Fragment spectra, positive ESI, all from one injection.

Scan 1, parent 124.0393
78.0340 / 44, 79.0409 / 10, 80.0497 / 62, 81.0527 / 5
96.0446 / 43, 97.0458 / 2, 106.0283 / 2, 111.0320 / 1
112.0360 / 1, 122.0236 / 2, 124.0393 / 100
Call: Ion formula C6H6NO2+; adduct and structure open. Likely class: Pyridines and derivatives. Retention 0.4 min.
Assigned peaks: 78.0340 C5H4N+ (CH2O2 lost); 79.0409 C5H5N+•; 80.0497 C5H6N+ (CO2 lost); 96.0446 C5H6NO+ (CO lost); 124.0393 C6H6NO2+ (precursor)

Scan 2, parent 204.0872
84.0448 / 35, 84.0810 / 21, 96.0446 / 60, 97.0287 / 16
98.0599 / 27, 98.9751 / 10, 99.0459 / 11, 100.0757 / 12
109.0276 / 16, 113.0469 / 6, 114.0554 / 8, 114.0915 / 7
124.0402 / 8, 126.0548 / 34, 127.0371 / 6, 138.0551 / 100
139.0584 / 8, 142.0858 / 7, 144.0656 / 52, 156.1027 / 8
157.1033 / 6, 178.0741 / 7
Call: Ion formula C8H14NO5+; adduct and structure open. Retention 0.5 min.
Assigned peaks: 84.0448 C4H6NO+; 84.0810 C5H10N+; 96.0446 C5H6NO+; 97.0287 C5H5O2+; 98.0599 C5H8NO+; 100.0757 C5H10NO+; 109.0276 C6H5O2+ (C2H9NO3 lost); 114.0554 C5H8NO2+ (C3H6O3 lost); 114.0915 C6H12NO+ (C2H2O4 lost); 124.0402 C6H6NO2+ (C2H8O3 lost); 126.0548 C6H8NO2+ (C2H6O3 lost); 138.0551 C7H8NO2+ (CH6O3 lost); 142.0858 C7H12NO2+ (CH2O3 lost); 144.0656 C6H10NO3+ (C2H4O2 lost)

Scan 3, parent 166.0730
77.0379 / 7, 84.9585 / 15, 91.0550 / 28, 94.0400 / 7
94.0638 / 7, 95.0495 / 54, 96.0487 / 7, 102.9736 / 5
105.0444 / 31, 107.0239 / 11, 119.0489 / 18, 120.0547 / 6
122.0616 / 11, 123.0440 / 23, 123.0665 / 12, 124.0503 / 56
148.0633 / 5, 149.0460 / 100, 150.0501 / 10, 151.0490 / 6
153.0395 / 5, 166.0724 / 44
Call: C6H8N5O+; most likely C6H7N5O as [M+H]+. No structure assigned. Likely class: Imidazopyrimidines. Retention 0.5 min.
Structure candidates for C6H7N5O [M+H]+, most likely first: 34% 7-MeG, Cn1cnc2nc(N)nc(O)c21; 5% 1-Methylguanine, Cn1c(N)nc2nc[nH]c2c1=O; 61% something else
Assigned peaks: 94.0400 C4H4N3+ (C2H4N2O lost); 107.0239 C5H3N2O+ (CH5N3 lost); 123.0665 C5H7N4+ (HNCO lost); 124.0503 C5H6N3O+ (CH2N2 lost); 149.0460 C6H5N4O+ (NH3 lost); 166.0724 C6H8N5O+ (precursor)

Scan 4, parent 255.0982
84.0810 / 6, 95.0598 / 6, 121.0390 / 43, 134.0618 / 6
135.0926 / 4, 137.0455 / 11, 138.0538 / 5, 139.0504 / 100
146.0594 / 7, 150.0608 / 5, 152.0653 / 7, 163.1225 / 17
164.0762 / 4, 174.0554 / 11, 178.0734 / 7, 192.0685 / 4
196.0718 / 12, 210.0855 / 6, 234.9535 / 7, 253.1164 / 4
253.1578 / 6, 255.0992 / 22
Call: Ion formula C11H15N2O5+; adduct and structure open. Retention 0.7 min.
Assigned peaks: 84.0810 C5H10N+; 95.0598 C5H7N2+; 121.0390 C6H5N2O+; 135.0926 C8H11N2+; 137.0455 C4H9O5+; 139.0504 C6H7N2O2+; 146.0594 C9H8NO+; 174.0554 C10H8NO2+ (CH7NO3 lost); 255.0992 C11H15N2O5+ (precursor)

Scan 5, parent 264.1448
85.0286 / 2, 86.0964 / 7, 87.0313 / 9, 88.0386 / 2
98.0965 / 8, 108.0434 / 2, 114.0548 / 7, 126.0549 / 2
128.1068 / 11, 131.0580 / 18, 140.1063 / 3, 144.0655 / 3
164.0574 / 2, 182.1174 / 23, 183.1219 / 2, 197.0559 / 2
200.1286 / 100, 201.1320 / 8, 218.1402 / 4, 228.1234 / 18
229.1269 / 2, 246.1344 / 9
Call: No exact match. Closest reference: a known compound, CC(C)(C)C(N)C(=O)OCC(=O)C(O)C(O)C(O)CO ([M+H]+ 294.1547), shifted by -30.0106 (-CH2O). Likely C11H21NO6, observed as [M+H]+. Treat the relationship as a lead only. Retention 0.7 min.
Assigned peaks: 85.0286 C4H5O2+; 86.0964 C5H12N+; 98.0965 C6H12N+; 126.0549 C6H8NO2+; 128.1068 C7H14NO+; 140.1063 C8H14NO+; 182.1174 C10H16NO2+ (CH6O4 lost); 200.1286 C10H18NO3+ (CH2O2 + H2O lost); 228.1234 C11H18NO4+ (2 H2O lost); 246.1344 C11H20NO5+ (H2O lost)

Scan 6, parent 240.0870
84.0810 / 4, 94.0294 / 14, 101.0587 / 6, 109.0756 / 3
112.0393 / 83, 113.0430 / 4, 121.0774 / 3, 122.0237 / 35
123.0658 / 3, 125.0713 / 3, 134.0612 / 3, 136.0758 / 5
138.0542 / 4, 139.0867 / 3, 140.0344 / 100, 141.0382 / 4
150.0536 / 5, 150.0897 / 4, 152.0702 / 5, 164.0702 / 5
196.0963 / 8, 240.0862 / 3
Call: C11H14NO5+; most likely C11H13NO5 as [M+H]+. No structure assigned. Likely class: Pyridines and derivatives. Retention 0.8 min.
Assigned peaks: 84.0810 C5H10N+; 94.0294 C5H4NO+; 112.0393 C5H6NO2+; 122.0237 C6H4NO2+; 136.0758 C8H10NO+; 140.0344 C6H6NO3+; 152.0702 C8H10NO2+ (C3H4O3 lost); 164.0702 C9H10NO2+ (C2H4O3 lost); 196.0963 C10H14NO3+ (CO2 lost); 240.0862 C11H14NO5+ (precursor)

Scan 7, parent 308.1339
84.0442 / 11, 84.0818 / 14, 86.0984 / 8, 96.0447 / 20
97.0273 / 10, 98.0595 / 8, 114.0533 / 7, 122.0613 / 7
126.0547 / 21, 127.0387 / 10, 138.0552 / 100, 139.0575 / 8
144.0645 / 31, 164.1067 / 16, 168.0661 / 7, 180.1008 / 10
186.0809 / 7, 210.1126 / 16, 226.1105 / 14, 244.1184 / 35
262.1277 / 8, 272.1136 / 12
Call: C12H22NO8+; most likely C12H21NO8 as [M+H]+. No structure assigned. Likely class: Organooxygen compounds. Retention 0.8 min.
Assigned peaks: 84.0442 C4H6NO+; 84.0818 C5H10N+; 96.0447 C5H6NO+; 98.0595 C5H8NO+; 126.0547 C6H8NO2+; 127.0387 C6H7O3+; 138.0552 C7H8NO2+; 164.1067 C10H14NO+; 168.0661 C8H10NO3+; 210.1126 C11H16NO3+ (CH6O5 lost); 244.1184 C11H18NO5+ (CH2O2 + H2O lost); 262.1277 C11H20NO6+ (CH2O2 lost); 272.1136 C12H18NO6+ (2 H2O lost)

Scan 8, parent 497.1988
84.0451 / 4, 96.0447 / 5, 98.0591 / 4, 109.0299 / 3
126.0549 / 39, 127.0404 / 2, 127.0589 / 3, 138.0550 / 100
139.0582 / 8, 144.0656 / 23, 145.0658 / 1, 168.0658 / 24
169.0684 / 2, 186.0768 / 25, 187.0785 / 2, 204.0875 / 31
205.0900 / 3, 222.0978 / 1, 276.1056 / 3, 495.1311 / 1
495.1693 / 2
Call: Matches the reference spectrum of (NAG)(NAM)-None. Formula C19H32N2O13, ion [M+H]+, structure CC(=O)NC1C(OC2C(CO)OC(O)C(NC(C)=O)C2OC(C)C(=O)O)OC(CO)C(O)C1O. Belongs to Organic oxygen compounds > Organooxygen compounds. Retention 0.9 min.
Assigned peaks: 84.0451 C4H6NO+; 98.0591 C5H8NO+; 126.0549 C6H8NO2+; 138.0550 C7H8NO2+; 144.0656 C6H10NO3+; 168.0658 C8H10NO3+; 186.0768 C8H12NO4+; 204.0875 C8H14NO5+ HexNAc oxonium

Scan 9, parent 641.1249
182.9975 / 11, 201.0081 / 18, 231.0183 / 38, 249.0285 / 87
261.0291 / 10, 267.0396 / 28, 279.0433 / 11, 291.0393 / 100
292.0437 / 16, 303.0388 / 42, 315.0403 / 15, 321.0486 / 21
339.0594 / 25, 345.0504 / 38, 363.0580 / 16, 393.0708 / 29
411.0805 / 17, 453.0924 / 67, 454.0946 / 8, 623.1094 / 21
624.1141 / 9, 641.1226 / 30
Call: Unknown. Retention 1.1 min.

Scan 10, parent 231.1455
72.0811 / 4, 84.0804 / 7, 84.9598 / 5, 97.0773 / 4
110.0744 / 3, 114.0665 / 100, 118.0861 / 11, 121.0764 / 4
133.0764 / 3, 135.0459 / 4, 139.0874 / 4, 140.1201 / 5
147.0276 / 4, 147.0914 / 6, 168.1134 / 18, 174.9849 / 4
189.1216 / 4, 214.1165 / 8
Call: C9H19N4O3+; most likely C9H18N4O3 as [M+H]+. No structure assigned. Likely class: Carboxylic acids and derivatives. Retention 1.2 min.
Structure candidates for C9H18N4O3 [M+H]+, most likely first: 36% CC(C)C(NC(=O)CN(C)C(=N)N)C(=O)O; 10% CC(NC(=N)N)C(=O)NC(C(=O)O)C(C)C (in silico); 54% something else
Assigned peaks: 72.0811 C4H10N+; 84.0804 C5H10N+; 114.0665 C4H8N3O+; 118.0861 C5H12NO2+; 139.0874 C7H11N2O+ (C2H8N2O2 lost); 168.1134 C8H14N3O+ (CH5NO2 lost)

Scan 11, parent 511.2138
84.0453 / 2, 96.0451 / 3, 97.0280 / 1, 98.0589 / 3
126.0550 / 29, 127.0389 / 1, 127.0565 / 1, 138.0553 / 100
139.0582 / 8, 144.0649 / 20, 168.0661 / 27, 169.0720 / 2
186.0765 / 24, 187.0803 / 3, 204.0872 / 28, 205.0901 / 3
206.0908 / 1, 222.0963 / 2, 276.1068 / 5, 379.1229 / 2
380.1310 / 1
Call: Ion formula C20H35N2O13+; adduct and structure open. Likely class: Organooxygen compounds. Retention 1.2 min.
Assigned peaks: 126.0550 C6H8NO2+; 138.0553 C7H8NO2+; 144.0649 C6H10NO3+; 168.0661 C8H10NO3+; 186.0765 C8H12NO4+; 204.0872 C8H14NO5+; 276.1068 C11H18NO7+

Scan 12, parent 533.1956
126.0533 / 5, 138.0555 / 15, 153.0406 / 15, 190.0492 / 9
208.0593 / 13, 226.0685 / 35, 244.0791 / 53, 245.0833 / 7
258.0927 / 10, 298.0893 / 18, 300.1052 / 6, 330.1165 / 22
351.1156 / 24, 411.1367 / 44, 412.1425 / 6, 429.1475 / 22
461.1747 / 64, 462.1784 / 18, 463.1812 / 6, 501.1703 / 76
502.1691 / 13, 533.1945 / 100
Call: C20H34N2NaO13+; most likely C20H34N2O13 as [M+Na]+. No structure assigned. Likely class: Organooxygen compounds. Retention 1.2 min.
Structure candidates for C20H34N2O13 [M+Na]+, most likely first: 18% COC1OC(CO)C(OC2OC(CO)C(O)C(O)C2NC(C)=O)C(OC(C)C(=O)O)C1NC(C)=O (in silico); 82% something else
Assigned peaks: 126.0533 C4H9NNaO2+; 138.0555 C7H8NO2+; 190.0492 C10H8NO3+; 226.0685 C8H13NNaO5+; 244.0791 C8H15NNaO6+; 298.0893 C11H17NNaO7+; 300.1052 C11H19NNaO7+; 330.1165 C12H21NNaO8+; 351.1156 C14H20N2NaO7+; 411.1367 C16H24N2NaO9+; 429.1475 C16H26N2NaO10+; 461.1747 C17H30N2NaO11+ (C3H4O2 lost); 501.1703 C19H30N2NaO12+ (CH4O lost); 533.1945 C20H34N2NaO13+ (precursor)

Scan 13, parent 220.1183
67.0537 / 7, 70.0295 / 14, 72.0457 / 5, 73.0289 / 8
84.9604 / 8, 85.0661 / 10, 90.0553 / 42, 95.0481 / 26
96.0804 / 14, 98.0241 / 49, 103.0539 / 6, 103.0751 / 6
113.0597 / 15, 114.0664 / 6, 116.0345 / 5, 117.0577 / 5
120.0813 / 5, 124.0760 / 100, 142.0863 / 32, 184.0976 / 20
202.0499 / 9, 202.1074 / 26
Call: Tentative: pantothenic acid (C9H17NO5, [M+H]+), CC(C)(CO)C(O)C(=O)NCCC(=O)O, or a close isomer. Belongs to Organic oxygen compounds / Organooxygen compounds. Retention 2.0 min.
Assigned peaks: 67.0537 C5H7+; 70.0295 C3H4NO+; 73.0289 C3H5O2+; 90.0553 C3H8NO2+; 96.0804 C6H10N+; 98.0241 C4H4NO2+; 103.0751 C5H11O2+; 113.0597 C6H9O2+; 116.0345 C4H6NO3+; 124.0760 C7H10NO+ (C2H8O4 lost); 142.0863 C7H12NO2+ (C2H6O3 lost); 184.0976 C9H14NO3+ (2 H2O lost); 202.1074 C9H16NO4+ (H2O lost)

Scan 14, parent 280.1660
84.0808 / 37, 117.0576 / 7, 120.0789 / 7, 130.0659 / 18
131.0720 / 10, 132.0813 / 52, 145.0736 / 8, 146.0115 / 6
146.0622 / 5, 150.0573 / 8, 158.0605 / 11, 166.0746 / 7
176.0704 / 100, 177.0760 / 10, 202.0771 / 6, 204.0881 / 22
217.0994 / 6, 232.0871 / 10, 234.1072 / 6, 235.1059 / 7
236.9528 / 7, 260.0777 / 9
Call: Ion formula C14H22N3O3+; adduct and structure open. Retention 2.0 min.
Assigned peaks: 84.0808 C5H10N+; 130.0659 C9H8N+; 131.0720 C9H9N+•; 132.0813 C9H10N+; 176.0704 C10H10NO2+

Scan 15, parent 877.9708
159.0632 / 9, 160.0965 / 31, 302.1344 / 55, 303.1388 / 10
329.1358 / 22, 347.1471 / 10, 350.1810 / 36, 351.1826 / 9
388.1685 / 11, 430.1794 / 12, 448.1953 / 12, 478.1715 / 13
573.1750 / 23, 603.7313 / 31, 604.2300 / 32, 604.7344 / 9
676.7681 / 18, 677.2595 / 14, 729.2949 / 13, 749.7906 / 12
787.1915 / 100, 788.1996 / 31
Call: Not annotated. Retention 2.5 min.

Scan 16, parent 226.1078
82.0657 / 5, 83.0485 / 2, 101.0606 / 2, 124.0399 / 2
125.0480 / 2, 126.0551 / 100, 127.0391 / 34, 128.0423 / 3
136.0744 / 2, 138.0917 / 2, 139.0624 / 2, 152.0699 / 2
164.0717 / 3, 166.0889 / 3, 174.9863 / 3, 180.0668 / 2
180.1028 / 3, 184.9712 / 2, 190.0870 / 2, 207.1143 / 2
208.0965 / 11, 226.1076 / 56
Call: C11H16NO4+; most likely C11H15NO4 as [M+H]+. No structure assigned. Retention 2.6 min.
Structure candidates for C11H15NO4 [M+H]+, most likely first: 22% 5-(3-hydroxy-2-methyl-4-oxo-1-pyridinyl)pentanoic acid, Cc1c(O)c(=O)ccn1CCCCC(=O)O; 78% something else
Assigned peaks: 82.0657 C5H8N+; 126.0551 C6H8NO2+; 127.0391 C6H7O3+ (C5H9NO lost); 208.0965 C11H14NO3+ (H2O lost); 226.1076 C11H16NO4+ (precursor)

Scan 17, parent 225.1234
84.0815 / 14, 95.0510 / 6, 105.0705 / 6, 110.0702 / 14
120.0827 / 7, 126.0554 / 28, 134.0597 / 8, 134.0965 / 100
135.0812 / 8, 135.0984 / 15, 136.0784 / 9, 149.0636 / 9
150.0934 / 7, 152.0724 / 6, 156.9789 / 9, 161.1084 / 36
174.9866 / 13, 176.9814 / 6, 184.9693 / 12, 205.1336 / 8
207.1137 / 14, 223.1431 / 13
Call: Ion formula C11H17N2O3+; adduct and structure open. Retention 2.8 min.
Assigned peaks: 84.0815 C5H10N+; 105.0705 C8H9+; 126.0554 C6H8NO2+ (C5H9NO lost); 134.0597 C8H8NO+ (C3H9NO2 lost); 134.0965 C9H12N+ (C2H5NO3 lost); 135.0812 C9H11O+ (C2H6N2O2 lost); 161.1084 C10H13N2+ (CH2O2 + H2O lost); 207.1137 C11H15N2O2+ (H2O lost)

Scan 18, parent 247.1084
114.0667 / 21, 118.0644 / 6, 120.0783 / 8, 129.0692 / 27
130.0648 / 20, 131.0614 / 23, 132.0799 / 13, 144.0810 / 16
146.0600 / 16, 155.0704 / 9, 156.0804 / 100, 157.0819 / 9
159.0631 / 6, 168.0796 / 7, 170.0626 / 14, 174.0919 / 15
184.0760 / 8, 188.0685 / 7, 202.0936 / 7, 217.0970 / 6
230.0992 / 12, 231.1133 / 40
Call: C13H15N2O3+; most likely C13H14N2O3 as [M+H]+. No structure assigned. Retention 2.8 min.
Structure candidates for C13H14N2O3 [M+H]+, most likely first: 38% O=C(O)C1Cc2c([nH]c3ccccc23)C(CO)N1; 4% 3-(2-acetyl-1H-indol-3-yl)-2-aminopropanoic acid, CC(=O)c1[nH]c2ccccc2c1CC(N)C(=O)O; 3% 3-(3-acetylindol-3-yl)-2-aminopropanoic acid, CC(=O)C1(CC(N)C(=O)O)C=Nc2ccccc21; 55% something else
Assigned peaks: 118.0644 C8H8N+; 129.0692 C10H9+; 130.0648 C9H8N+; 132.0799 C9H10N+; 144.0810 C10H10N+; 146.0600 C9H8NO+; 155.0704 C8H11O3+ (C5H4N2 lost); 156.0804 C11H10N+ (C2H5NO3 lost); 174.0919 C11H12NO+ (C2H3NO2 lost); 184.0760 C12H10NO+ (CH5NO2 lost); 217.0970 C12H13N2O2+ (CH2O lost)

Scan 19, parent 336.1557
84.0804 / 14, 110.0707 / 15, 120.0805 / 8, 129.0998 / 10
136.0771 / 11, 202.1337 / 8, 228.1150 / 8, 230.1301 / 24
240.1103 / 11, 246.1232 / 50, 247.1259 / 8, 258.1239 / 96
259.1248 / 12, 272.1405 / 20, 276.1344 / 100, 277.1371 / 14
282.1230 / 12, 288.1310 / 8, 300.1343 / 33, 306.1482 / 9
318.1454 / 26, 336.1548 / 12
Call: C16H22N3O5+; most likely C16H21N3O5 as [M+H]+. No structure assigned. Retention 2.8 min.
Assigned peaks: 84.0804 C5H10N+; 110.0707 C5H8N3+; 120.0805 C8H10N+; 202.1337 C12H16N3+; 230.1301 C15H18O2+•; 240.1103 C11H16N2O4+•; 246.1232 C13H16N3O2+ (C3H6O3 lost); 258.1239 C14H16N3O2+ (C2H6O3 lost); 276.1344 C14H18N3O3+ (C2H4O2 lost); 282.1230 C16H16N3O2+ (3 H2O lost); 300.1343 C16H18N3O3+ (2 H2O lost); 318.1454 C16H20N3O4+ (H2O lost); 336.1548 C16H22N3O5+ (precursor)

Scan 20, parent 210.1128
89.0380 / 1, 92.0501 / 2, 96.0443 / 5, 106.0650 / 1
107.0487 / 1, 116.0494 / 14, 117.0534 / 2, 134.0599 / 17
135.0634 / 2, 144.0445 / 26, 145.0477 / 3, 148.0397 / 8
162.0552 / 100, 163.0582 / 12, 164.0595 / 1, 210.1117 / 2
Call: Ion formula C11H16NO3+; adduct and structure open. Retention 2.9 min.
Assigned peaks: 96.0443 C5H6NO+; 116.0494 C8H6N+ (C3H10O3 lost); 134.0599 C8H8NO+ (C3H8O2 lost); 144.0445 C9H6NO+ (C2H10O2 lost); 148.0397 C8H6NO2+ (C3H10O lost); 162.0552 C9H8NO2+ (C2H8O lost); 210.1117 C11H16NO3+ (precursor)

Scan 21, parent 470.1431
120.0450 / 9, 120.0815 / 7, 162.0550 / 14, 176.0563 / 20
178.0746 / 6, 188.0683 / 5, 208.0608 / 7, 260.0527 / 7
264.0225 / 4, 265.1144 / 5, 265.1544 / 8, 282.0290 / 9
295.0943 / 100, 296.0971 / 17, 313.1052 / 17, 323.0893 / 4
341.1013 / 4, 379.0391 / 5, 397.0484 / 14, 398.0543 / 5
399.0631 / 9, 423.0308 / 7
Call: C20H20N7O7+; most likely C20H19N7O7 as [M+H]+. No structure assigned. Likely class: Carboxylic acids and derivatives. Retention 2.9 min.
Assigned peaks: 120.0450 C7H6NO+; 120.0815 C8H10N+; 162.0550 C9H8NO2+; 188.0683 C7H6N7+; 208.0608 C10H10NO4+; 260.0527 C9H6N7O3+; 295.0943 C14H11N6O2+; 313.1052 C14H13N6O3+; 323.0893 C15H11N6O3+

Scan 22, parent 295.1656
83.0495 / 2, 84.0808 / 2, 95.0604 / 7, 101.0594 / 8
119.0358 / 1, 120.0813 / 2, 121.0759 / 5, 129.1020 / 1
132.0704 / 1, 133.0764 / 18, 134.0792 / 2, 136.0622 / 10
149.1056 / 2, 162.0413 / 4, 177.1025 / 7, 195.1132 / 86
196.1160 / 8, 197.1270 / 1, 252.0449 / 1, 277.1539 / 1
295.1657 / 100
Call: Ion formula probably C15H23N2O4+. Retention 3.0 min.
Assigned peaks: 95.0604 C5H7N2+; 101.0594 C5H9O2+; 121.0759 C7H9N2+; 133.0764 C8H9N2+; 136.0622 C7H8N2O+•; 177.1025 C10H13N2O+; 195.1132 C10H15N2O2+

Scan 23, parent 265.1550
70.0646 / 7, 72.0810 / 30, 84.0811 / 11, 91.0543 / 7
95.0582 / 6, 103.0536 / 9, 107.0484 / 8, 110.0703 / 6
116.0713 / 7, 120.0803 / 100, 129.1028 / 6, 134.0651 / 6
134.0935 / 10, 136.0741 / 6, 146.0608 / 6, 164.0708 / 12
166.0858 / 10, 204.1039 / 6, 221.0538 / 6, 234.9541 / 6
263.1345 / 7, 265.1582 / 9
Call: C14H21N2O3+; most likely C14H20N2O3 as [M+H]+. No structure assigned. Likely class: Carboxylic acids and derivatives. Retention 3.0 min.
Structure candidates for C14H20N2O3 [M+H]+, most likely first: 7% Valylphenylalanine, CC(C)C(N)C(=O)NC(Cc1ccccc1)C(=O)O; 7% Phenylalanylvaline, CC(C)C(NC(=O)C(N)Cc1ccccc1)C(=O)O; 86% something else
Assigned peaks: 70.0646 C4H8N+; 72.0810 C4H10N+; 84.0811 C5H10N+; 91.0543 C7H7+; 103.0536 C8H7+; 107.0484 C7H7O+; 116.0713 C5H10NO2+; 120.0803 C8H10N+; 129.1028 C6H13N2O+; 146.0608 C9H8NO+; 164.0708 C9H10NO2+; 166.0858 C9H12NO2+ (C5H9NO lost)

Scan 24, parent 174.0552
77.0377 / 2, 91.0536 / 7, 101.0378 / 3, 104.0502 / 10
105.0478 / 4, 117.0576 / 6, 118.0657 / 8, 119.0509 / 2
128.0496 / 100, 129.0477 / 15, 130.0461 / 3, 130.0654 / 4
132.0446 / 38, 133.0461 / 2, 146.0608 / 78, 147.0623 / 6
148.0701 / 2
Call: Ion formula C10H8NO2+; adduct and structure open. Likely class: Indoles and derivatives. Retention 3.3 min.
Structure candidates for C10H9NO3 [M+H-H2O]+, most likely first: 30% (2-oxo-2,3-dihydro-1H-indol-3-yl)acetic acid, O=C(O)CC1C(O)=Nc2ccccc21; 70% something else
Assigned peaks: 91.0536 C7H7+ (C3HNO2 lost); 104.0502 C7H6N+ (C3H2O2 lost); 118.0657 C8H8N+ (C2O2 lost); 128.0496 C9H6N+ (CH2O2 lost); 132.0446 C8H6NO+ (C2H2O lost); 146.0608 C9H8NO+ (CO lost)

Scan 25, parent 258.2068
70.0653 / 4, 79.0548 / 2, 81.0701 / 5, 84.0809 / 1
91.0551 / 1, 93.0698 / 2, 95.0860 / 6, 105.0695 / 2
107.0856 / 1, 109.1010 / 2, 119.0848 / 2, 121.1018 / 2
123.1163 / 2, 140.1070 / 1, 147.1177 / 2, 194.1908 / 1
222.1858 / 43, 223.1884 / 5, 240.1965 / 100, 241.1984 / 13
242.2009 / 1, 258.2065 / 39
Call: Level 3: related to the [M+H]+ ion of swainsonine, OC1CN2CCCC(O)C2C1O, with +C6H12 (+84.0939 Da). So [M+H]+ of C14H27NO3. The scaffold is a hypothesis. Retention 3.4 min.
Assigned peaks: 70.0653 C4H8N+; 79.0548 C6H7+; 81.0701 C6H9+; 84.0809 C5H10N+; 93.0698 C7H9+; 194.1908 C13H24N+ (CH2O2 + H2O lost); 222.1858 C14H24NO+ (2 H2O lost); 240.1965 C14H26NO2+ (H2O lost); 258.2065 C14H28NO3+ (precursor)

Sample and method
Species: Mus musculus
Acquired on: maXis
Study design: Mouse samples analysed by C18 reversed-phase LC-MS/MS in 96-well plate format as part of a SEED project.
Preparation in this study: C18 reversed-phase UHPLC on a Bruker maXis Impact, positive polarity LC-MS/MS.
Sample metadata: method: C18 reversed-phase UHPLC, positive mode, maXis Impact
Title: SEED - select analysis files
